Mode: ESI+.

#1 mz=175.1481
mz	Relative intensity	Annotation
79.0545	53	C6H7+ (loss of C7H12)
81.0701	139	C6H9+ (loss of C7H10)
83.0858	8
91.0543	130	C7H7+ (loss of C6H12)
93.0700	146	C7H9+ (loss of C6H10)
95.0494	7
95.0856	122	C7H11+ (loss of C6H8)
105.0700	178	C8H9+ (loss of C5H10)
107.0856	80	C8H11+ (loss of C5H8)
109.1013	22	C8H13+ (loss of C5H6)
117.0699	9
119.0857	299	C9H11+ (loss of C4H8)
121.1012	18
131.0856	16	C10H11+ (loss of C3H8)
133.1013	347
147.1170	192	C11H15+ (loss of C2H4)
173.1328	12
175.1483	999	C13H19+ (precursor)
What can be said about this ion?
Ion formula C13H19+; adduct and structure open. May be an in-source fragment. Elutes at 9.2 min.

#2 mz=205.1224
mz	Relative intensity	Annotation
81.0701	19
91.0545	36
93.0700	49	C7H9+ (loss of C6H8O2)
95.0857	24
105.0699	125	C8H9+ (loss of C5H8O2)
107.0855	65	C8H11+ (loss of C5H6O2)
117.0698	70	C9H9+ (loss of C4H8O2)
119.0856	125	C9H11+ (loss of C4H6O2)
121.0648	39	C8H9O+ (loss of C5H8O)
121.1012	58
129.0701	27
131.0856	478	C10H11+ (loss of C3H6O2)
132.0939	53
133.1013	73
135.0808	67
135.1169	38	C10H15+ (loss of C3H2O2)
143.0856	21
144.0936	80
145.0652	22
145.1013	143
147.0807	30
147.1169	39	C11H15+ (loss of C2H2O2)
149.0236	61
149.0600	24
149.0964	122	C10H13O+ (loss of C3H4O)
157.1015	24
159.0815	34
159.1170	930	C12H15+ (loss of CH2O2)
161.0956	33
161.1326	65	C12H17+ (loss of CO2)
163.0754	121	C10H11O2+ (loss of C3H6)
163.1119	117	C11H15O+ (loss of C2H2O)
177.1275	90	C12H17O+ (loss of CO)
187.1119	224	C13H15O+ (loss of H2O)
187.1481	23
205.1225	999	C13H17O2+ (precursor)
Identity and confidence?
Ion formula C13H17O2+; adduct and structure open. Elutes at 9.4 min.

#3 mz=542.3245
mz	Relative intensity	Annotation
86.0966	205	C5H12N+
89.0599	48
93.0702	26
95.0858	20
104.1071	857	C5H14NO+
107.0858	23
125.0000	92	C2H6O4P+
133.0861	24
184.0736	999	C5H15NO4P+
327.2007	22
489.1986	21
524.3143	61	C28H47NO6P+ (loss of H2O)
542.3263	126	C28H49NO7P+ (precursor)
Best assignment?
lysophosphatidylcholine; LPC 20:5; C28H48NO7P; [M+H]+. Elutes at 9.6 min.

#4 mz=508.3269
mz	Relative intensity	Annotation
81.0702	210	C6H9+
85.0650	113	C5H9O+
93.0699	204	C7H9+
95.0490	188	C6H7O+
95.0856	224	C7H11+
97.0647	176	C6H9O+
104.1071	999	C5H14NO+
105.0700	186	C8H9+
107.0858	195	C8H11+
109.0650	188	C7H9O+
109.1013	270	C8H13+
111.0805	136	C7H11O+
119.0859	259	C9H11+
121.0650	137	C8H9O+
121.1012	230
123.0804	160	C8H11O+
123.1170	137	C9H15+
125.0964	106	C8H13O+
131.0855	125	C10H11+
132.1021	201	C6H14NO2+
133.1013	256
135.0806	185
135.1171	131	C10H15+
137.0962	106	C9H13O+
145.1013	185
147.1168	142	C11H15+
149.0960	161	C10H13O+
157.1014	106	C12H13+
159.1171	140	C12H15+
163.1117	120	C11H15O+
171.1171	127	C13H15+
173.1322	111	C13H17+
175.1118	131	C12H15O+
197.1321	108	C15H17+
209.1330	118	C16H17+
508.3304	743	C28H46NO7+ (precursor)
What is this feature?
Ion formula C28H46NO7+; adduct and structure open. Elutes at 9.3 min.

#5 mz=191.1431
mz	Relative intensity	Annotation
79.0545	6
91.0541	6
93.0700	8
95.0856	75	C7H11+ (loss of C6H8O)
97.0649	206	C6H9O+ (loss of C7H10)
105.0699	14	C8H9+ (loss of C5H10O)
107.0856	36	C8H11+ (loss of C5H8O)
109.0649	15	C7H9O+ (loss of C6H10)
119.0856	16	C9H11+ (loss of C4H8O)
121.0648	18	C8H9O+ (loss of C5H10)
121.1012	45
131.0856	60	C10H11+ (loss of C3H8O)
133.1012	126
135.0804	64
135.1164	8
145.1012	16
147.1169	17	C11H15+ (loss of C2H4O)
149.0961	11	C10H13O+ (loss of C3H6)
149.1325	11	C11H17+ (loss of C2H2O)
158.1093	6
173.0972	5
173.1326	55	C13H17+ (loss of H2O)
191.1431	999	C13H19O+ (precursor)
What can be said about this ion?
Ion formula C13H19O+; adduct and structure open. Elutes at 9.3 min.

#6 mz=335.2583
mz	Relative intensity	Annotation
81.0702	277	C6H9+
85.1014	999	C6H13+
93.0700	294	C7H9+
95.0493	140	C6H7O+
95.0856	376	C7H11+
105.0701	287	C8H9+
107.0856	340	C8H11+
109.0649	141	C7H9O+
109.1012	241	C8H13+
119.0857	356	C9H11+
121.1012	261
123.0805	237	C8H11O+
131.0855	247	C10H11+
133.1013	313
135.0804	179
145.1013	298
147.1170	254	C11H15+ (loss of C10H20O3)
157.1011	224	C12H13+ (loss of C9H22O3)
159.1170	344	C12H15+ (loss of C9H20O3)
161.1332	198	C12H17+ (loss of C9H18O3)
163.1120	136	C11H15O+ (loss of C10H20O2)
171.1170	197	C13H15+ (loss of C8H20O3)
173.1328	329	C13H17+ (loss of C8H18O3)
175.1120	145	C12H15O+ (loss of C9H20O2)
183.1173	174	C14H15+ (loss of C7H20O3)
185.1327	263
187.1484	255	C14H19+ (loss of C7H16O3)
191.1439	139	C13H19O+ (loss of C8H16O2)
261.1847	143	C17H25O2+ (loss of C4H10O)
285.1852	225
287.2373	218	C20H31O+ (loss of CH4O2)
299.2009	152
299.2371	250	C21H31O+ (loss of 2 H2O)
303.1961	151
317.2108	290
317.2481	308	C21H33O2+ (loss of H2O)
What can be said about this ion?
Ion formula C21H35O3+; adduct and structure open. Elutes at 9.6 min.

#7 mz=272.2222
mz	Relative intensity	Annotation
81.0701	77	C6H9+ (loss of C9H21NO3)
83.0857	45	C6H11+ (loss of C9H19NO3)
93.0700	35
95.0856	134	C7H11+ (loss of C8H19NO3)
97.0649	21
97.1012	53	C7H13+ (loss of C8H17NO3)
107.0856	53	C8H11+ (loss of C7H19NO3)
109.1013	47	C8H13+ (loss of C7H17NO3)
111.0805	26
121.1012	109
124.1122	27
135.1168	57	C10H15+ (loss of C5H15NO3)
138.1278	40
152.1435	25
177.1639	161	C13H21+ (loss of C2H9NO3)
187.1482	58	C14H19+ (loss of CH11NO3)
194.1904	213	C13H24N+ (loss of C2H6O3)
195.1744	80	C13H23O+ (loss of C2H7NO2)
204.1749	22
212.2010	36
222.1854	121	C14H24NO+ (loss of CH6O2)
240.1959	999	C14H26NO2+ (loss of CH4O)
272.2223	24	C15H30NO3+ (precursor)
What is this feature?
Ion formula C15H30NO3+; adduct and structure open. Elutes at 9.5 min.

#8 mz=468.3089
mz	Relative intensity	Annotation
81.0701	102	C6H9+
83.0857	63	C6H11+
85.0650	42	C5H9O+
86.0967	171	C5H12N+
93.0701	73	C7H9+
95.0492	63	C6H7O+
95.0857	112	C7H11+
104.1071	907	C5H14NO+
105.0701	63	C8H9+
107.0859	75	C8H11+
109.0650	50	C7H9O+
109.1014	96	C8H13+
119.0856	66	C9H11+
121.1011	67
123.0804	61	C8H11O+
124.9999	71	C2H6O4P+
131.0858	54	C10H11+
133.1013	77
135.0803	68
137.1328	64	C10H17+
145.1013	42
147.1171	46	C11H15+
149.0964	54	C10H13O+
149.1328	44	C11H17+
155.0105	91	C3H8O5P+
157.1017	48	C12H13+
159.1172	59	C12H15+
161.0957	51	C11H13O+
163.1117	43	C11H15O+
171.1172	42	C13H15+
173.1325	62	C13H17+
184.0736	999	C5H15NO4P+
191.1434	45	C13H19O+
314.2774	209
450.3037	86
468.3139	157	C22H47NO7P+ (precursor)
Best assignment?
[M+H]+ of LPC 14:0, C22H46NO7P (rule-based lipid annotation). Elutes at 9.5 min.

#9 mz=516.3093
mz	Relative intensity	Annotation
81.0701	33
86.0966	208	C5H12N+
91.0544	20
93.0701	20
95.0857	26
104.1071	898	C5H14NO+
107.0857	30
109.1013	23
119.0856	29
125.0000	102	C2H6O4P+
133.1012	24
184.0735	999	C5H15NO4P+
498.2980	85	C26H45NO6P+ (loss of H2O)
516.3104	152	C26H47NO7P+ (precursor)
Which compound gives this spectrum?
lysophosphatidylcholine; LPC 18:4; C26H46NO7P; [M+H]+. Elutes at 9.3 min.

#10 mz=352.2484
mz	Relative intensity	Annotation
81.0701	140	C6H9+
93.0700	215	C7H9+
95.0857	169	C7H11+
105.0701	122	C8H9+
107.0857	605	C8H11+
109.1013	175	C8H13+
111.0807	98	C7H11O+
119.0857	155	C9H11+
121.1013	114
123.1171	123	C9H15+
133.1013	158
135.0806	181
145.1014	150
147.1171	128	C11H15+
153.0912	338	C9H13O2+ (loss of C11H21NO2)
159.1171	165	C12H15+ (loss of C8H19NO4)
161.0964	103	C11H13O+ (loss of C9H21NO3)
161.1327	377	C12H17+ (loss of C8H17NO4)
171.1170	93	C13H15+ (loss of C7H19NO4)
173.1328	195	C13H17+ (loss of C7H17NO4)
183.1171	92	C14H15+ (loss of C6H19NO4)
187.1120	178	C13H15O+ (loss of C7H19NO3)
187.1482	98	C14H19+ (loss of C6H15NO4)
201.1274	107
201.1635	121	C15H21+ (loss of C5H13NO4)
229.1950	185	C17H25+ (loss of C3H9NO4)
239.1796	111	C18H23+ (loss of C2H11NO4)
257.1902	543	C18H25O+ (loss of C2H9NO3)
271.1697	90	C18H23O2+ (loss of C2H11NO2)
271.2058	170	C19H27O+ (loss of CH7NO3)
275.2009	118	C18H27O2+ (loss of C2H7NO2)
299.2002	345	C20H27O2+ (loss of 2 H2O + NH3)
317.1754	136
317.2110	999	C20H29O3+ (loss of H2O + NH3)
335.1851	109
335.2221	118	C20H31O4+ (loss of NH3)
Best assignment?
Ion C20H34NO4+, likely [M+NH4]+ of C20H30O4; structure open. Elutes at 9.4 min.

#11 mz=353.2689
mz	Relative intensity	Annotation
81.0701	71	C6H9+
83.0857	66	C6H11+
85.1014	999	C6H13+
93.0700	61	C7H9+
95.0856	104	C7H11+
105.0700	117	C8H9+
107.0856	69	C8H11+
109.1013	46	C8H13+
119.0856	115	C9H11+
121.1012	75
131.0857	91	C10H11+
133.1013	54
145.1013	98
147.1169	43	C11H15+
157.1014	49	C12H13+ (loss of C9H24O4)
159.1170	137	C12H15+ (loss of C9H22O4)
161.1327	168	C12H17+ (loss of C9H20O4)
171.1169	56	C13H15+ (loss of C8H22O4)
173.1326	163	C13H17+ (loss of C8H20O4)
175.1482	60	C13H19+ (loss of C8H18O4)
179.1431	54	C12H19O+ (loss of C9H18O3)
183.1170	55	C14H15+ (loss of C7H22O4)
185.1327	133	C14H17+ (loss of C7H20O4)
187.1482	117	C14H19+ (loss of C7H18O4)
191.1431	39
197.1329	54
205.1588	62	C14H21O+ (loss of C7H16O3)
225.1639	46
243.1747	39
249.1852	54	C16H25O2+ (loss of C5H12O2)
261.1852	70
287.2371	201	C20H31O+ (loss of CH6O3)
299.2372	206	C21H31O+ (loss of 3 H2O)
305.2478	43	C20H33O2+ (loss of CH4O2)
317.2477	287	C21H33O2+ (loss of 2 H2O)
335.2584	109	C21H35O3+ (loss of H2O)
What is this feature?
Ion formula C21H37O4+; adduct and structure open. Elutes at 9.6 min.

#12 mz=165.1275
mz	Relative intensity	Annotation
79.0545	31	C6H7+ (loss of C5H10O)
81.0701	58	C6H9+ (loss of C5H8O)
85.0650	64	C5H9O+ (loss of C6H8)
91.0543	29	C7H7+ (loss of C4H10O)
93.0700	52	C7H9+ (loss of C4H8O)
95.0493	325	C6H7O+ (loss of C5H10)
95.0856	253	C7H11+ (loss of C4H6O)
105.0700	177	C8H9+ (loss of C3H8O)
107.0856	634	C8H11+ (loss of C3H6O)
109.0649	110	C7H9O+ (loss of C4H8)
109.1014	16
119.0857	87	C9H11+ (loss of C2H6O)
121.1013	114
123.0806	54	C8H11O+ (loss of C3H6)
123.1169	111	C9H15+ (loss of C2H2O)
137.1324	23
147.1170	322	C11H15+ (loss of H2O)
165.1276	999	C11H17O+ (precursor)
What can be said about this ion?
Ion formula C11H17O+; adduct and structure open. Elutes at 9.5 min.

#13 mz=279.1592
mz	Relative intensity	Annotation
81.0702	74	C6H9+ (loss of C10H14O4)
85.0650	58	C5H9O+ (loss of C11H14O3)
91.0544	45	C7H7+ (loss of C9H16O4)
93.0699	87	C7H9+ (loss of C9H14O4)
95.0855	90	C7H11+ (loss of C9H12O4)
105.0701	88	C8H9+ (loss of C8H14O4)
107.0856	106	C8H11+ (loss of C8H12O4)
109.0649	65	C7H9O+ (loss of C9H14O3)
109.1013	80	C8H13+ (loss of C8H10O4)
119.0855	94	C9H11+ (loss of C7H12O4)
121.0648	100	C8H9O+ (loss of C8H14O3)
121.1013	73
123.0804	48	C8H11O+ (loss of C8H12O3)
131.0855	76	C10H11+ (loss of C6H12O4)
133.1013	121
135.0805	73
135.1167	49	C10H15+ (loss of C6H8O4)
145.1013	106
147.0807	53	C10H11O+ (loss of C6H12O3)
147.1167	66	C11H15+ (loss of C5H8O4)
149.0234	119	C8H5O3+ (loss of C8H18O)
149.0961	61	C10H13O+ (loss of C6H10O3)
159.1170	84	C12H15+ (loss of C4H8O4)
163.0755	57	C10H11O2+ (loss of C6H12O2)
173.1327	82	C13H17+ (loss of C3H6O4)
177.0912	104	C11H13O2+ (loss of C5H10O2)
187.1482	124	C14H19+ (loss of C2H4O4)
191.1431	45	C13H19O+ (loss of C3H4O3)
201.1275	53	C14H17O+ (loss of C2H6O3)
215.1434	69	C15H19O+ (loss of CH2O2 + H2O)
219.1382	999	C14H19O2+ (loss of C2H4O2)
233.1538	85	C15H21O2+ (loss of CH2O2)
247.1330	61	C15H19O3+ (loss of CH4O)
261.1490	109	C16H21O3+ (loss of H2O)
261.1851	114
279.1593	146	C16H23O4+ (precursor)
Which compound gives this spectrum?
Ion C16H23O4+, likely [M+H]+ of C16H22O4; structure open. Elutes at 9.2 min.

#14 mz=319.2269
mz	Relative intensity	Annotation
81.0701	47	C6H9+
93.0700	50	C7H9+
95.0491	24
95.0855	44	C7H11+
105.0699	30
107.0857	38
109.0648	36
109.1013	46	C8H13+
113.0598	999	C6H9O2+
114.0632	604
119.0857	37
121.1013	77
123.0805	24
123.1170	21
131.0857	26
133.1012	36
135.0806	33
137.0964	28
145.1012	36
147.1169	33
149.0964	23
151.0755	36
151.1116	25
159.1171	28
161.0964	22
163.1120	32
165.0912	37
173.1326	99	C13H17+ (loss of C7H14O3)
191.1431	60	C13H19O+ (loss of C7H12O2)
227.1439	22
242.2116	60
245.1535	48	C16H21O2+ (loss of C4H10O)
283.2061	28
301.1810	41
301.2169	180	C20H29O2+ (loss of H2O)
319.2277	151	C20H31O3+ (precursor)
Which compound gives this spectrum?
Ion formula C20H31O3+; adduct and structure open. Elutes at 9.3 min.

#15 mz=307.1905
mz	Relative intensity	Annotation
81.0702	400	C6H9+
85.0650	283
93.0700	443	C7H9+
95.0494	224
95.0856	499	C7H11+
105.0700	311	C8H9+
107.0857	474	C8H11+
109.0649	311	C7H9O+ (loss of C11H18O3)
109.1013	453	C8H13+ (loss of C10H14O4)
119.0857	384	C9H11+ (loss of C9H16O4)
121.1013	688
123.0806	336	C8H11O+ (loss of C10H16O3)
123.1169	229
133.1015	403
137.0964	233	C9H13O+ (loss of C9H14O3)
143.0857	370	C11H11+ (loss of C7H16O4)
145.1013	440
147.1172	297	C11H15+ (loss of C7H12O4)
151.1117	267	C10H15O+ (loss of C8H12O3)
157.1003	218
159.1171	392	C12H15+ (loss of C6H12O4)
161.0965	316	C11H13O+ (loss of C7H14O3)
163.1121	216	C11H15O+ (loss of C7H12O3)
167.0706	614
173.1328	307
205.1225	221	C13H17O2+ (loss of C5H10O2)
229.1592	220	C16H21O+ (loss of C2H6O3)
231.1385	249	C15H19O2+ (loss of C3H8O2)
243.1746	287	C17H23O+ (loss of CH2O2 + H2O)
247.1692	326	C16H23O2+ (loss of C2H4O2)
253.1586	461	C18H21O+ (loss of 3 H2O)
261.1852	329	C17H25O2+ (loss of CH2O2)
271.1695	543	C18H23O2+ (loss of 2 H2O)
289.1800	999	C18H25O3+ (loss of H2O)
289.2142	280
307.1900	908	C18H27O4+ (precursor)
Which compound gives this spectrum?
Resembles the [M+H]+ spectrum of parthenolide (C=C1C(=O)OC2C1CCC(C)=CCCC1(C)OC21, m/z 249.1485); the precursor differs by +C3H6O. (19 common, 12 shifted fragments) That gives C18H26O4 ([M+H]+). Treat the relationship as a lead only. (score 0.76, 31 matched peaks). Elutes at 9.5 min.

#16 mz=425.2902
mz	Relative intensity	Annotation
81.0701	127	C6H9+
83.0494	85	C5H7O+
85.0650	44	C5H9O+
93.0700	126	C7H9+
95.0493	349	C6H7O+
95.0857	82	C7H11+
105.0700	66	C8H9+
107.0856	84	C8H11+
109.0649	97	C7H9O+
109.1013	999	C8H13+
111.0806	34
113.0598	39
119.0857	49	C9H11+
121.0650	30
121.1013	89
123.1169	89	C9H15+
127.0755	32
133.1013	44
135.0806	37
135.1169	82	C10H15+
137.0599	83	C8H9O2+
139.0755	30
145.1013	56
149.1327	31
151.1120	82	C10H15O+
155.0704	295	C8H11O3+
159.1171	114	C12H15+
161.1326	31
167.1432	37
177.1276	54	C12H17O+
177.1638	41	C13H21+
193.1589	116	C13H21O+
195.1380	39
205.1225	49	C13H17O2+
215.1798	31
239.1277	31
Which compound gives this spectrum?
Ion formula C24H41O6+; adduct and structure open. Elutes at 9.5 min.

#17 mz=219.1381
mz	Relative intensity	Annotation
81.0701	22	C6H9+ (loss of C8H10O2)
89.0598	26
91.0544	12	C7H7+ (loss of C7H12O2)
105.0700	22	C8H9+ (loss of C6H10O2)
107.0705	12
107.0856	12	C8H11+ (loss of C6H8O2)
117.0699	19	C9H9+ (loss of C5H10O2)
119.0857	21	C9H11+ (loss of C5H8O2)
131.0856	37	C10H11+ (loss of C4H8O2)
133.1012	16
135.0806	20
145.0647	19	C10H9O+ (loss of C4H10O)
145.1013	38
149.0963	19	C10H13O+ (loss of C4H6O)
151.0754	30	C9H11O2+ (loss of C5H8)
159.0810	27	C11H11O+ (loss of C3H8O)
159.1170	138	C12H15+ (loss of C2H4O2)
161.0967	20	C11H13O+ (loss of C3H6O)
162.0679	12
163.0756	26	C10H11O2+ (loss of C4H8)
172.0885	21	C12H12O+•
173.0963	14	C12H13O+ (loss of C2H6O)
173.1327	35	C13H17+ (loss of CH2O2)
175.0757	15	C11H11O2+ (loss of C3H8)
176.0836	14
177.0912	109	C11H13O2+ (loss of C3H6)
177.1263	12
187.1119	101	C13H15O+ (loss of CH4O)
188.1196	33	C13H16O+•
189.0911	37	C12H13O2+ (loss of C2H6)
190.0990	79	C12H14O2+•
191.1065	24	C12H15O2+ (loss of C2H4)
191.1431	54	C13H19O+ (loss of CO)
201.1276	35	C14H17O+ (loss of H2O)
204.1147	105	C13H16O2+•
219.1382	999	C14H19O2+ (precursor)
Which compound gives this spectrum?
Ion formula C14H19O2+; adduct and structure open. Elutes at 9.4 min.

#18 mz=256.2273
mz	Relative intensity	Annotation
79.0546	103	C6H7+ (loss of C9H23NO2)
81.0702	752	C6H9+ (loss of C9H21NO2)
83.0858	508	C6H11+ (loss of C9H19NO2)
85.0650	65	C5H9O+ (loss of C10H21NO)
91.0543	77	C7H7+ (loss of C8H23NO2)
93.0701	180	C7H9+ (loss of C8H21NO2)
95.0857	999	C7H11+ (loss of C8H19NO2)
97.0651	69	C6H9O+ (loss of C9H21NO)
97.1014	670	C7H13+ (loss of C8H17NO2)
99.0805	70	C6H11O+ (loss of C9H19NO)
105.0701	103	C8H9+ (loss of C7H21NO2)
107.0857	194	C8H11+ (loss of C7H19NO2)
109.1014	504	C8H13+ (loss of C7H17NO2)
111.0807	70	C7H11O+ (loss of C8H19NO)
111.1171	274	C8H15+ (loss of C7H15NO2)
119.0857	171	C9H11+ (loss of C6H19NO2)
121.1014	461
123.1170	315	C9H15+ (loss of C6H15NO2)
125.0964	136	C8H13O+ (loss of C7H17NO)
133.1014	276
135.1171	171	C10H15+ (loss of C5H15NO2)
137.0964	111	C9H13O+ (loss of C6H17NO)
137.1326	184	C10H17+ (loss of C5H13NO2)
139.1119	189	C9H15O+ (loss of C6H15NO)
147.1170	303
151.1119	125
161.1327	160	C12H17+ (loss of C3H13NO2)
165.1278	130
175.1484	59	C13H19+ (loss of C2H11NO2)
179.1797	90	C13H23+ (loss of C2H7NO2)
203.1798	759	C15H23+ (loss of 2 H2O + NH3)
221.1904	414	C15H25O+ (loss of H2O + NH3)
224.1371	120
238.2170	64	C15H28NO+ (loss of H2O)
239.2008	129	C15H27O2+ (loss of NH3)
256.2277	320	C15H30NO2+ (precursor)
Best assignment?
Ion formula C15H30NO2+; adduct and structure open. Elutes at 9.4 min.

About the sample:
Source given for the study: Ocean Environmental Samples
MS platform: Q Exactive
Sample: method: Q Exactive
Dataset: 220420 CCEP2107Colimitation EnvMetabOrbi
